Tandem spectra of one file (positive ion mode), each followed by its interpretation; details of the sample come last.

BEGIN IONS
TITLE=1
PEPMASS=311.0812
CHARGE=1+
311.081 100 precursor
156.077 62 C6H10N3O2+
156.011 54 C6H6NO2S+
108.045 27 C6H6NO+
245.103 19 C12H13N4O2+
92.050 15 C6H6N+
218.023 11 C6H8N3O4S+
155.069 4
173.058 3
230.080 3
154.061 2 C6H8N3O2+
127.050 2 C5H7N2O2+
275.201 1
293.212 1
110.060 1 C6H8NO+
95.086 1
125.096 1
121.101 1
93.070 1
81.071 1
93.058 1
107.086 1
END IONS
C12H14N4O4S, seen as [M+H]+. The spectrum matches Sulfadimethoxine, O(C)c1cc(NS(=O)(=O)c2ccc(N)cc2)nc(OC)n1 (MSI level 2). tR 309 s.

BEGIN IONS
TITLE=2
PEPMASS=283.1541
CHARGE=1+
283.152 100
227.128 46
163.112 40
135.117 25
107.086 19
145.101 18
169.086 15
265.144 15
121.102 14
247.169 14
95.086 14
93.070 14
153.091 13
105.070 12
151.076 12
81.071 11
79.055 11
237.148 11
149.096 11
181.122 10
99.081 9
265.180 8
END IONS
No confident match or formula. tR 312 s.

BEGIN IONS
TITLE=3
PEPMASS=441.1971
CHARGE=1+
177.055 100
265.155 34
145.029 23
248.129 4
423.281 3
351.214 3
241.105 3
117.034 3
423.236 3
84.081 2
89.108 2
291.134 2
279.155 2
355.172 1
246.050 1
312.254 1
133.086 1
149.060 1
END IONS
Unassigned. tR 314 s.

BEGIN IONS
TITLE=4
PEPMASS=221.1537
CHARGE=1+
221.154 100 precursor
161.133 82 C12H17+
193.159 74 C13H21O+
119.086 70 C9H11+
175.148 67 C13H19+
105.070 45 C8H9+
203.143 44 C14H19O+
133.101 36 C10H13+
185.133 28 C14H17+
93.070 26 C7H9+
91.055 23 C7H7+
147.081 21 C10H11O+
107.086 20 C8H11+
95.086 19 C7H11+
123.081 19 C8H11O+
147.117 18 C11H15+
81.071 18 C6H9+
79.055 16 C6H7+
137.096 16 C9H13O+
151.076 15 C9H11O2+
165.091 14 C10H13O2+
109.102 14 C8H13+
END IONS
Composition C14H21O2+; not identified further. tR 314 s.

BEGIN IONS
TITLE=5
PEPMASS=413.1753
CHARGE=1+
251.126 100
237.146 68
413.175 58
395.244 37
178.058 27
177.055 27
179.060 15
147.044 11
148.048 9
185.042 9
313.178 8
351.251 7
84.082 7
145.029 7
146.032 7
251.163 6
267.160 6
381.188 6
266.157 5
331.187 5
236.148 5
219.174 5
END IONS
Unassigned. tR 316 s.

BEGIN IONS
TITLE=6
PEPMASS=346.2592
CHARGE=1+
346.259 100 precursor
173.117 55 C9H17O3+
211.133 44
142.123 42 C8H16NO+
160.133 42 C8H18NO2+
196.133 36
232.154 32 C11H22NO4+
155.107 32 C9H15O2+
139.112 27 C9H15O+
214.144 23 C11H20NO3+
99.081 19 C6H11O+
109.102 12 C8H13+
293.211 12 C18H29O3+
328.248 9 C18H34NO4+
311.222 8 C18H31O4+
125.096 7 C8H13O+
193.123 7
189.112 6 C9H17O4+
97.102 4 C7H13+
310.238 4 C18H32NO3+
156.138 4 C9H18NO+
212.165 3 C12H22NO2+
END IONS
Ion C18H36NO5+, likely [M+H]+ of C18H35NO5; structure open. tR 323 s.

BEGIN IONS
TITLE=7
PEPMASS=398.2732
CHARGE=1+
131.071 100 C6H11O3+
103.076 12 C5H11O2+
117.091 8 C6H13O2+
381.249 5 C18H37O8+
189.112 4 C9H17O4+
99.081 3
175.133 3
247.154 1
85.065 1
85.029 1
END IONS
Ion C18H40NO8+, likely [M+NH4]+ of C18H36O8; structure open. tR 324 s.
Ranked candidates for C18H36O8 [M+NH4]+: CC(O)COC(C)COC(C)COC(C)COC(C)COC(C)C(=O)O (in silico): 0.14; CC(O)COC(C)COC(C)COC(C)C(=O)OC(C)COC(C)CO: 0.05; not listed: 0.81

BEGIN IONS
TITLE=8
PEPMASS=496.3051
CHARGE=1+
184.074 100 C5H15NO4P+
104.107 20 C5H14NO+
86.097 12 C5H12N+
125.000 6 C2H6O4P+
478.293 5 C23H45NO7P+
496.310 2 precursor
414.322 2
396.311 2
END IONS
[M+H]+ of PC 15:0, C23H46NO8P. tR 325 s.

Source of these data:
Sample origin: Mus musculus
Acquired on: Q Exactive
Preparation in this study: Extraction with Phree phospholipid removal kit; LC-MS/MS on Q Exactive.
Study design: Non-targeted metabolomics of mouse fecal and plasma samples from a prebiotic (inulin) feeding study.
This injection: treatment: inulin prebiotic; extract: Phree phospholipid removal kit
Data set: Plasma and Fecal Samples
Tags: metabolomics, plasma
